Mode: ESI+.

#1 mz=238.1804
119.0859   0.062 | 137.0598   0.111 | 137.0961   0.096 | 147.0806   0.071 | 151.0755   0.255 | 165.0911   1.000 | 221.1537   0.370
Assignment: The ion is C14H24NO2+. Retention 6.0 min.
Peak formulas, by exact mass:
- 221.1537 C14H21O2+ loss of NH3
- 165.0911 C10H13O2+ loss of C4H11N
- 151.0755 C9H11O2+ loss of C5H13N
- 137.0961 C9H13O+ loss of C5H11NO
- 137.0598 C8H9O2+ loss of C6H15N
- 119.0859 C9H11+ loss of C5H13NO2

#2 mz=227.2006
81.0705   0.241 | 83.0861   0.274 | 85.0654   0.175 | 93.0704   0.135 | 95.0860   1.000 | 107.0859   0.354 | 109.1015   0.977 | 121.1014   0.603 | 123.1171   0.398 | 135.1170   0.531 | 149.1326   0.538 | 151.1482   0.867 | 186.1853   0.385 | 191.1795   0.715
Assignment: The ion is C14H27O2+. Retention 5.4 min.
Peak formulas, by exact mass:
- 191.1795 C14H23+ loss of 2 H2O
- 151.1482 C11H19+ loss of C3H8O2
- 149.1326 C11H17+ loss of C3H10O2
- 123.1171 C9H15+ loss of C5H12O2
- 121.1014 C9H13+ loss of C5H14O2
- 109.1015 C8H13+ loss of C6H14O2
- 107.0859 C8H11+ loss of C6H16O2
- 95.0860 C7H11+ loss of C7H16O2
- 93.0704 C7H9+ loss of C7H18O2
- 85.0654 C5H9O+ loss of C9H18O
- 83.0861 C6H11+ loss of C8H16O2
- 81.0705 C6H9+ loss of C8H18O2

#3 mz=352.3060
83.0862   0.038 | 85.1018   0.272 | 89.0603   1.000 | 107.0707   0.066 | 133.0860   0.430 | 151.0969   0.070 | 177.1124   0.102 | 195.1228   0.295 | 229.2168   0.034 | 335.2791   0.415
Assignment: Ion C18H42NO5+, likely [M+NH4]+ of C18H38O5; structure open. Likely class: Organooxygen compounds. Retention 6.2 min.
Peak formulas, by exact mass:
- 195.1228 C8H19O5+ loss of C10H23N
- 151.0969 C6H15O4+
- 107.0707 C4H11O3+
- 85.1018 C6H13+
Chance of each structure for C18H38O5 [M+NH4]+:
- 2-[2-[2-(2-decoxyethoxy)ethoxy]ethoxy]ethanol, CCCCCCCCCCOCCOCCOCCOCCO: 37%
- 2-[2-[2-[2-(8-methylnonoxy)ethoxy]ethoxy]ethoxy]ethanol, CC(C)CCCCCCCOCCOCCOCCOCCO: 5%
- something else: 58%

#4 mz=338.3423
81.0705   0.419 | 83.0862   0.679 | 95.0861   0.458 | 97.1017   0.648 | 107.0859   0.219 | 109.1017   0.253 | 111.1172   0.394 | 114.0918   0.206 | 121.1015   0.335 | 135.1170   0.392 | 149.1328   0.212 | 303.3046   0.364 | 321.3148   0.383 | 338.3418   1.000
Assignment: The ion is C22H44NO+. Retention 8.1 min.
Peak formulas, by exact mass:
- 338.3418 C22H44NO+ precursor
- 149.1328 C11H17+ loss of C11H27NO
- 135.1170 C10H15+
- 121.1015 C9H13+
- 114.0918 C6H12NO+
- 111.1172 C8H15+
- 109.1017 C8H13+
- 107.0859 C8H11+
- 97.1017 C7H13+
- 95.0861 C7H11+
- 83.0862 C6H11+
- 81.0705 C6H9+

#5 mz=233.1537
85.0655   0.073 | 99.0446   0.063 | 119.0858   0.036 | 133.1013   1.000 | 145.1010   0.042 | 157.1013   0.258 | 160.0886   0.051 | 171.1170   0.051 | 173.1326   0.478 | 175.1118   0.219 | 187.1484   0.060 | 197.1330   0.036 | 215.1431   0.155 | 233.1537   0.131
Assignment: The ion is C15H21O2+. Retention 5.2 min.
Peak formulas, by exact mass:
- 233.1537 C15H21O2+ precursor
- 215.1431 C15H19O+ loss of H2O
- 187.1484 C14H19+ loss of CH2O2
- 175.1118 C12H15O+ loss of C3H6O
- 173.1326 C13H17+ loss of C2H4O2
- 171.1170 C13H15+ loss of C2H6O2
- 157.1013 C12H13+ loss of C3H8O2
- 145.1010 C11H13+ loss of C4H8O2
- 133.1013 C10H13+ loss of C5H8O2
- 99.0446 C5H7O2+ loss of C10H14
- 85.0655 C5H9O+ loss of C10H12O
Chance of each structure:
- 1-(2,4,6-trimethylphenyl)hexane-2,5-dione, CC(=O)CCC(=O)Cc1c(C)cc(C)cc1C as [M+H]+: 41%
- 5-hydroxy-3-methyl-5-(2,4,6-trimethylphenyl)pentanoic acid, Cc1cc(C)c(C(O)CC(C)CC(=O)O)c(C)c1 as [M+H-H2O]+: 4%
- something else: 55%

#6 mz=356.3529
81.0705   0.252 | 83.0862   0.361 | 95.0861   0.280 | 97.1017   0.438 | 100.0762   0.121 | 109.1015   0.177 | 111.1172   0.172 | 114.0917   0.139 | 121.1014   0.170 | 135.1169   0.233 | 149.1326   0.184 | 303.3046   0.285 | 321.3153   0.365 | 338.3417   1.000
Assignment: The ion is C22H46NO2+. Retention 8.1 min.
Peak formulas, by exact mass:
- 338.3417 C22H44NO+ loss of H2O
- 321.3153 C22H41O+ loss of H2O + NH3
- 149.1326 C11H17+
- 135.1169 C10H15+
- 121.1014 C9H13+
- 114.0917 C6H12NO+
- 111.1172 C8H15+
- 109.1015 C8H13+
- 100.0762 C5H10NO+
- 97.1017 C7H13+
- 95.0861 C7H11+
- 83.0862 C6H11+
- 81.0705 C6H9+

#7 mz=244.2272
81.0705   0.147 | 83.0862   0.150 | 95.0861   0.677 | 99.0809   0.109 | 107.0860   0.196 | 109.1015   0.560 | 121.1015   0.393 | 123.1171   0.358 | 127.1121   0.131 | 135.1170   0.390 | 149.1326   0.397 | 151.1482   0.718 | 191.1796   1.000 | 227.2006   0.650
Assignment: The ion is C14H30NO2+. Retention 5.4 min.
Peak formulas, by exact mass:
- 227.2006 C14H27O2+ loss of NH3
- 191.1796 C14H23+ loss of 2 H2O + NH3
- 151.1482 C11H19+ loss of C3H11NO2
- 149.1326 C11H17+ loss of C3H13NO2
- 127.1121 C8H15O+ loss of C6H15NO
- 123.1171 C9H15+ loss of C5H15NO2
- 121.1015 C9H13+ loss of C5H17NO2
- 109.1015 C8H13+ loss of C6H17NO2
- 107.0860 C8H11+ loss of C6H19NO2
- 99.0809 C6H11O+ loss of C8H19NO
- 95.0861 C7H11+ loss of C7H19NO2
- 83.0862 C6H11+ loss of C8H19NO2
- 81.0705 C6H9+ loss of C8H21NO2

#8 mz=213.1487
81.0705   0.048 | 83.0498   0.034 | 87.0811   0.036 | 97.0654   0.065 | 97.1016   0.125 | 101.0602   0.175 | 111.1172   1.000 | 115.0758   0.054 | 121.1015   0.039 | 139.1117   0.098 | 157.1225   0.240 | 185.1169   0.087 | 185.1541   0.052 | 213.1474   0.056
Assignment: The ion is C12H21O3+. Retention 6.4 min.
Peak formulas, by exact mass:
- 213.1474 C12H21O3+ precursor
- 185.1541 C11H21O2+ loss of CO
- 157.1225 C9H17O2+ loss of C3H4O
- 139.1117 C9H15O+ loss of C3H6O2
- 115.0758 C6H11O2+ loss of C6H10O
- 111.1172 C8H15+ loss of C4H6O3
- 101.0602 C5H9O2+ loss of C7H12O
- 97.1016 C7H13+ loss of C5H8O3
- 97.0654 C6H9O+ loss of C6H12O2
- 81.0705 C6H9+ loss of C6H12O3

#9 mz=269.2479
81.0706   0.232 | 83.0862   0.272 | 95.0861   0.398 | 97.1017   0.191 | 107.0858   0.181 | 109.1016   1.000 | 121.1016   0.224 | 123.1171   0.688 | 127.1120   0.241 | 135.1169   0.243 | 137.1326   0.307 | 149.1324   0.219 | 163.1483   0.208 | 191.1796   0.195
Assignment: Ion C17H33O2+, likely [M+H]+ of C17H32O2; structure open. Retention 6.6 min.
Peak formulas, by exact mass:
- 191.1796 C14H23+ loss of C3H10O2
- 137.1326 C10H17+ loss of C7H16O2
- 135.1169 C10H15+ loss of C7H18O2
- 127.1120 C8H15O+ loss of C9H18O
- 123.1171 C9H15+ loss of C8H18O2
- 121.1016 C9H13+ loss of C8H20O2
- 109.1016 C8H13+ loss of C9H20O2
- 107.0858 C8H11+ loss of C9H22O2
- 97.1017 C7H13+ loss of C10H20O2
- 95.0861 C7H11+ loss of C10H22O2
- 83.0862 C6H11+ loss of C11H22O2
- 81.0706 C6H9+ loss of C11H24O2

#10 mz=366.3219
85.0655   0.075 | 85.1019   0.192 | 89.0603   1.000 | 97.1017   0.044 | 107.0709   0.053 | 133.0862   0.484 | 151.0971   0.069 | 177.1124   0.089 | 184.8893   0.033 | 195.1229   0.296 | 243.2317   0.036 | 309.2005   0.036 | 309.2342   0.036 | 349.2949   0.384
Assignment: Ion C19H44NO5+, likely [M+NH4]+ of C19H40O5; structure open. Retention 6.7 min.
Peak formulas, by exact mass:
- 349.2949 C19H41O5+ loss of NH3
- 195.1229 C8H19O5+ loss of C11H25N
- 151.0971 C6H15O4+
- 107.0709 C4H11O3+
- 97.1017 C7H13+
- 85.1019 C6H13+
- 85.0655 C5H9O+
Chance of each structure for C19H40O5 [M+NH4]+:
- 2-[2-[2-(2-undecoxyethoxy)ethoxy]ethoxy]ethanol, CCCCCCCCCCCOCCOCCOCCOCCO: 49%
- something else: 51%

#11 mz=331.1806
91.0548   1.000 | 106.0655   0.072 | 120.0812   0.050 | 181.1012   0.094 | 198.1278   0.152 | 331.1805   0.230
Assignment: Ion C22H23N2O+, likely [M+H]+ of C22H22N2O; structure open. Retention 5.8 min.
Peak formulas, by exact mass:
- 331.1805 C22H23N2O+ precursor
- 198.1278 C14H16N+ loss of C8H7NO
- 181.1012 C14H13+ loss of C8H10N2O
- 120.0812 C8H10N+
- 106.0655 C7H8N+
- 91.0548 C7H7+

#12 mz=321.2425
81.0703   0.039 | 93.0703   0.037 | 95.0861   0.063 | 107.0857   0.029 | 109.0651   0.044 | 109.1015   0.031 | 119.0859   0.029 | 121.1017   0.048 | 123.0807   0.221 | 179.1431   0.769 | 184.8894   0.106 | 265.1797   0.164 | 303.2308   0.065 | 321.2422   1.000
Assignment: The ion is C20H33O3+. Retention 6.2 min.
Peak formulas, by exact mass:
- 321.2422 C20H33O3+ precursor
- 179.1431 C12H19O+ loss of C8H14O2
- 123.0807 C8H11O+ loss of C12H22O2
- 121.1017 C9H13+
- 109.1015 C8H13+
- 109.0651 C7H9O+
- 95.0861 C7H11+
- 93.0703 C7H9+
- 81.0703 C6H9+

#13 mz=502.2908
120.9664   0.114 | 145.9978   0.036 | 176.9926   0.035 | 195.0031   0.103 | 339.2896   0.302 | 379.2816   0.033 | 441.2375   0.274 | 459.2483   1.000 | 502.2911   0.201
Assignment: C23H46NO7P, seen as [M+Na]+: LPE 18:1. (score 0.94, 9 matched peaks). Retention 5.9 min.
Peak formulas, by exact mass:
- 502.2911 C23H46NNaO7P+ precursor
- 459.2483 C21H41NaO7P+ loss of C2H5N
- 195.0031 C3H9NaO6P+
- 176.9926 C3H7NaO5P+
- 145.9978 C2H6NNaO3P+

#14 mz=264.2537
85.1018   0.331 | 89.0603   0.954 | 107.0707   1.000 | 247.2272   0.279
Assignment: Ion C14H34NO3+, likely [M+NH4]+ of C14H30O3; structure open. Retention 6.2 min.
Peak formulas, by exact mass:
- 247.2272 C14H31O3+ loss of NH3
- 107.0707 C4H11O3+ loss of C10H23N
- 85.1018 C6H13+ loss of C8H21NO3
Chance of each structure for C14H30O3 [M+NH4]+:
- 2-(2-decoxyethoxy)ethanol, CCCCCCCCCCOCCOCCO: 30%
- 2-[2-(8-methylnonoxy)ethoxy]ethanol, CC(C)CCCCCCCOCCOCCO: 7%
- something else: 63%

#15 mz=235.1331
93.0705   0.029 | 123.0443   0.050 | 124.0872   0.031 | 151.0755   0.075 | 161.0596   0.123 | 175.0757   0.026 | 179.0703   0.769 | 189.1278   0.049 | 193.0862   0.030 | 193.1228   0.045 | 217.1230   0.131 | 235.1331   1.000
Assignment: The ion is C14H19O3+. Retention 5.2 min.
Peak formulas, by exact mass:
- 235.1331 C14H19O3+ precursor
- 217.1230 C14H17O2+ loss of H2O
- 193.1228 C12H17O2+ loss of C2H2O
- 189.1278 C13H17O+ loss of CH2O2
- 179.0703 C10H11O3+ loss of C4H8
- 161.0596 C10H9O2+ loss of C4H10O
- 151.0755 C9H11O2+ loss of C5H8O
- 123.0443 C7H7O2+ loss of C7H12O

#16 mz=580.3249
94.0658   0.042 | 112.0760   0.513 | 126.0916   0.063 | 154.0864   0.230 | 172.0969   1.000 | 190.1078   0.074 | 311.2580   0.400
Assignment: The ion is C27H51NO10P+. Retention 5.4 min.
Peak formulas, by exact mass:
- 311.2580 C19H35O3+
- 190.1078 C8H16NO4+
- 172.0969 C8H14NO3+
- 154.0864 C8H12NO2+
- 126.0916 C7H12NO+
- 112.0760 C6H10NO+
- 94.0658 C6H8N+

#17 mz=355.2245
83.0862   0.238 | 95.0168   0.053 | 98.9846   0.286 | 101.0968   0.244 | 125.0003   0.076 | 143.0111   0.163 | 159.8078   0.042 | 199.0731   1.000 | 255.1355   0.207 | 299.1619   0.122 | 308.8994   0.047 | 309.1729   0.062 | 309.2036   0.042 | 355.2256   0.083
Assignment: Ion C16H36O6P+, likely [M+H]+ of C16H35O6P; structure open. Likely class: Organic phosphoric acids and derivatives. Retention 6.3 min.
Peak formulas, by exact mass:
- 355.2256 C16H36O6P+ precursor
- 299.1619 C12H28O6P+ loss of C4H8
- 199.0731 C6H16O5P+ loss of C10H20O
- 143.0111 C2H8O5P+
- 125.0003 C2H6O4P+
- 101.0968 C6H13O+
- 98.9846 H4O4P+
- 83.0862 C6H11+
Chance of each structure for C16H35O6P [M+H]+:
- CCCCOCCOP(=O)(OCCCC)OCCOCCCC (in silico): 22%
- something else: 78%

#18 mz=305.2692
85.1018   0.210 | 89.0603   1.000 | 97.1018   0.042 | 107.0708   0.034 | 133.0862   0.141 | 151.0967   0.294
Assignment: The ion is C17H37O4+. Likely class: Organooxygen compounds. Retention 6.7 min.
Peak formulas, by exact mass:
- 151.0967 C6H15O4+ loss of C11H22
- 97.1018 C7H13+
- 85.1018 C6H13+

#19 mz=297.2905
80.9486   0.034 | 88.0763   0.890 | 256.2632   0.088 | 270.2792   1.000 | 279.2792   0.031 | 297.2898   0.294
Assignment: The ion is C18H37N2O+. Retention 8.1 min.
Peak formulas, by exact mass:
- 297.2898 C18H37N2O+ precursor
- 270.2792 C17H36NO+ loss of HCN
- 88.0763 C4H10NO+

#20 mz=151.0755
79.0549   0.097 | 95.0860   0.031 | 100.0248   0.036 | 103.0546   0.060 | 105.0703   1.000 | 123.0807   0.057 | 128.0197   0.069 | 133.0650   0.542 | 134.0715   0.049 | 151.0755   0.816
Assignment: The ion is C9H11O2+. May be an in-source fragment. Retention 6.0 min.
Peak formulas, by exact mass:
- 151.0755 C9H11O2+ precursor
- 133.0650 C9H9O+ loss of H2O
- 123.0807 C8H11O+ loss of CO
- 105.0703 C8H9+ loss of CH2O2
- 103.0546 C8H7+ loss of CH4O2
- 79.0549 C6H7+ loss of C3H4O2

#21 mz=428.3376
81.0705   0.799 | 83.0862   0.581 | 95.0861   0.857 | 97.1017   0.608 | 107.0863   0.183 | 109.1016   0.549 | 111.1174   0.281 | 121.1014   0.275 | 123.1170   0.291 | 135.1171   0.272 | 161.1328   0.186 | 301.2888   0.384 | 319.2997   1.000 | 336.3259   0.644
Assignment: The ion is C24H46NO5+. Retention 7.7 min.
Peak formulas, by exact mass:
- 319.2997 C22H39O+ loss of C2H7NO4
- 161.1328 C12H17+
- 135.1171 C10H15+
- 123.1170 C9H15+
- 121.1014 C9H13+
- 111.1174 C8H15+
- 109.1016 C8H13+
- 107.0863 C8H11+
- 97.1017 C7H13+
- 95.0861 C7H11+
- 83.0862 C6H11+
- 81.0705 C6H9+

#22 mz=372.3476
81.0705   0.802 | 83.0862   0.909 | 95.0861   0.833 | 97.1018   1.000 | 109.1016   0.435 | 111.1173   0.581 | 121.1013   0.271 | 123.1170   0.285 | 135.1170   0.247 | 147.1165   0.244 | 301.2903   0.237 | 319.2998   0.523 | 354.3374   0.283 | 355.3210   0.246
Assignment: The ion is C22H46NO3+. Retention 6.4 min.
Peak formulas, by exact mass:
- 355.3210 C22H43O3+ loss of NH3
- 354.3374 C22H44NO2+ loss of H2O
- 319.2998 C22H39O+ loss of 2 H2O + NH3
- 301.2903 C22H37+ loss of H9NO3
- 147.1165 C11H15+
- 135.1170 C10H15+
- 123.1170 C9H15+
- 121.1013 C9H13+
- 111.1173 C8H15+
- 109.1016 C8H13+
- 97.1018 C7H13+
- 95.0861 C7H11+
- 83.0862 C6H11+
- 81.0705 C6H9+

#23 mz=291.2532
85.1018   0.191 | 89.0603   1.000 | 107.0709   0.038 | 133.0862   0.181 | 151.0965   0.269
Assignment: The ion is C16H35O4+. Retention 6.2 min.
Peak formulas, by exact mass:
- 151.0965 C6H15O4+ loss of C10H20
- 85.1018 C6H13+

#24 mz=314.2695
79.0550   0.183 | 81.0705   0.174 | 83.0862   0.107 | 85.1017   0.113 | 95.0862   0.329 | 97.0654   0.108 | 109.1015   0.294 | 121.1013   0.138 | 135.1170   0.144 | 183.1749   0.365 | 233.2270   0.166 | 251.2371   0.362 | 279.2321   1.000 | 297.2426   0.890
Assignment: The ion is C18H36NO3+. Retention 7.6 min.
Peak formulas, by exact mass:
- 297.2426 C18H33O3+ loss of NH3
- 279.2321 C18H31O2+ loss of H2O + NH3
- 251.2371 C17H31O+ loss of CH5NO2
- 233.2270 C17H29+ loss of CH7NO3
- 183.1749 C12H23O+ loss of C6H13NO2
- 135.1170 C10H15+ loss of C8H21NO3
- 121.1013 C9H13+ loss of C9H23NO3
- 109.1015 C8H13+
- 97.0654 C6H9O+
- 95.0862 C7H11+
- 85.1017 C6H13+
- 83.0862 C6H11+
- 81.0705 C6H9+
- 79.0550 C6H7+

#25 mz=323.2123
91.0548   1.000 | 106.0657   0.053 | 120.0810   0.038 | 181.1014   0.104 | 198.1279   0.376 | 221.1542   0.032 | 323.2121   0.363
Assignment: Ion C21H27N2O+, likely [M+H]+ of C21H26N2O; structure open. Likely class: Benzene and substituted derivatives. Retention 6.2 min.
Peak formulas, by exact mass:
- 323.2121 C21H27N2O+ precursor
- 198.1279 C14H16N+ loss of C7H11NO
- 181.1014 C14H13+ loss of C7H14N2O
- 106.0657 C7H8N+
- 91.0548 C7H7+
Chance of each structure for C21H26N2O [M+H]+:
- 3-Cyclohexyl-1,1-dibenzylurea, O=C(NC1CCCCC1)N(Cc1ccccc1)Cc1ccccc1: 35%
- something else: 65%

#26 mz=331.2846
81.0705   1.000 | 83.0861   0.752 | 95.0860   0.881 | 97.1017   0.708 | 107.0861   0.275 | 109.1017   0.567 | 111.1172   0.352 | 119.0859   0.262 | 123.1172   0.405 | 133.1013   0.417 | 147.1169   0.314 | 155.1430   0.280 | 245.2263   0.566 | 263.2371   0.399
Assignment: Ion C19H39O4+, likely [M+H]+ of C19H38O4; structure open. Likely class: Fatty Acyls. Retention 6.9 min.
Peak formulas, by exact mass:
- 263.2371 C18H31O+ loss of CH8O3
- 155.1430 C10H19O+ loss of C9H20O3
- 147.1169 C11H15+ loss of C8H24O4
- 133.1013 C10H13+ loss of C9H26O4
- 123.1172 C9H15+
- 119.0859 C9H11+
- 111.1172 C8H15+
- 109.1017 C8H13+
- 107.0861 C8H11+
- 97.1017 C7H13+
- 95.0860 C7H11+
- 83.0861 C6H11+
- 81.0705 C6H9+
Chance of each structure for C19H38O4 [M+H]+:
- methyl 10,18-dihydroxyoctadecanoate, COC(=O)CCCCCCCCC(O)CCCCCCCCO: 17%
- methyl 9,18-dihydroxyoctadecanoate, COC(=O)CCCCCCCC(O)CCCCCCCCCO: 16%
- methyl 9,10-dihydroxyoctadecanoate, CCCCCCCCC(O)C(O)CCCCCCCC(=O)OC: 6%
- something else: 61%

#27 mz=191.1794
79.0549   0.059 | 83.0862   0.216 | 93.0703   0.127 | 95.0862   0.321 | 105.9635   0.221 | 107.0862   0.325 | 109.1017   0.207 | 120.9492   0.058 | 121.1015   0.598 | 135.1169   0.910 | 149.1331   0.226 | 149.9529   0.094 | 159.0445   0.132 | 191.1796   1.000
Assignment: The ion is C14H23+. Retention 5.4 min.
Peak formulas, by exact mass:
- 191.1796 C14H23+ precursor
- 149.1331 C11H17+ loss of C3H6
- 135.1169 C10H15+ loss of C4H8
- 121.1015 C9H13+ loss of C5H10
- 109.1017 C8H13+ loss of C6H10
- 107.0862 C8H11+ loss of C6H12
- 95.0862 C7H11+ loss of C7H12
- 93.0703 C7H9+ loss of C7H14
- 83.0862 C6H11+ loss of C8H12
- 79.0549 C6H7+ loss of C8H16

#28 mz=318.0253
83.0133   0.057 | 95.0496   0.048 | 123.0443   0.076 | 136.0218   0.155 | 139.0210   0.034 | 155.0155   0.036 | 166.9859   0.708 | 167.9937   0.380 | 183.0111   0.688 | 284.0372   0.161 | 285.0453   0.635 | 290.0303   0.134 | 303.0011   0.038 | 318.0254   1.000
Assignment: Ion C15H12NO3S2+, likely [M+H]+ of C15H11NO3S2; structure open. Retention 5.3 min.
Peak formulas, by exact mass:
- 318.0254 C15H12NO3S2+ precursor
- 183.0111 C8H7O3S+ loss of C7H5NS
- 167.9937 C7H6NS2+ loss of C8H6O3
- 166.9859 C7H5NS2+•
- 139.0210 C7H7OS+ loss of C8H5NO2S
- 136.0218 C7H6NS+ loss of C8H6O3S
- 123.0443 C7H7O2+ loss of C8H5NOS2
- 95.0496 C6H7O+
- 83.0133 C4H3O2+

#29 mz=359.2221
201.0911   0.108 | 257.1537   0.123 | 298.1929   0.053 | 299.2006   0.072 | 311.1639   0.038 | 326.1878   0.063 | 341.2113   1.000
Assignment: Ion C22H31O4+, likely [M+H]+ of C22H30O4; structure open. Retention 8.6 min.
Peak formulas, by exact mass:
- 341.2113 C22H29O3+ loss of H2O
- 299.2006 C20H27O2+ loss of C2H4O2
- 257.1537 C17H21O2+ loss of C5H10O2
- 201.0911 C13H13O2+ loss of C9H18O2
Chance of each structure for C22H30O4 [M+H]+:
- delta(9)-Tetrahydrocannabinolic acid, CCCCCc1cc2c(c(O)c1C(=O)O)C1C=C(C)CCC1C(C)(C)O2: 44%
- CCCCCc1cc2c(c(O)c1C(=O)O)C1C3C(CCC3(C)O2)C1(C)C: 12%
- CCCCCc1cc2c3c(c1C(=O)O)OC1(C)CCC(C3C1)C(C)(C)O2: 8%
- Thca-b, CCCCCc1cc(O)c2c(c1C(=O)O)OC(C)(C)C1CCC(C)=CC21: 6%
- CCCCc1cc2c(c(O)c1C(=O)O)C1(C)C=C(C)CCC1C(C)(C)O2: 6%
- something else: 24%

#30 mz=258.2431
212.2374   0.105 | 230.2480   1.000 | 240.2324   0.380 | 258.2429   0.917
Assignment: Ion C15H32NO2+, likely [M+H]+ of C15H31NO2; structure open. Retention 6.1 min.
Peak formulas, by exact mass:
- 258.2429 C15H32NO2+ precursor
- 240.2324 C15H30NO+ loss of H2O
- 230.2480 C14H32NO+ loss of CO
- 212.2374 C14H30N+ loss of CH2O2

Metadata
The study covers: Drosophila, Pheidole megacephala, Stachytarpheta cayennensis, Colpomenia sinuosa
Mass spectrometer: Q Exactive
Preparation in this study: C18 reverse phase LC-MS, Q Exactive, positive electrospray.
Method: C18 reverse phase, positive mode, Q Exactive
Extract: methanol-water (4:1)
Latitude and longitude as deposited: 21.62 N, 158.02 W
Material: insect
Title: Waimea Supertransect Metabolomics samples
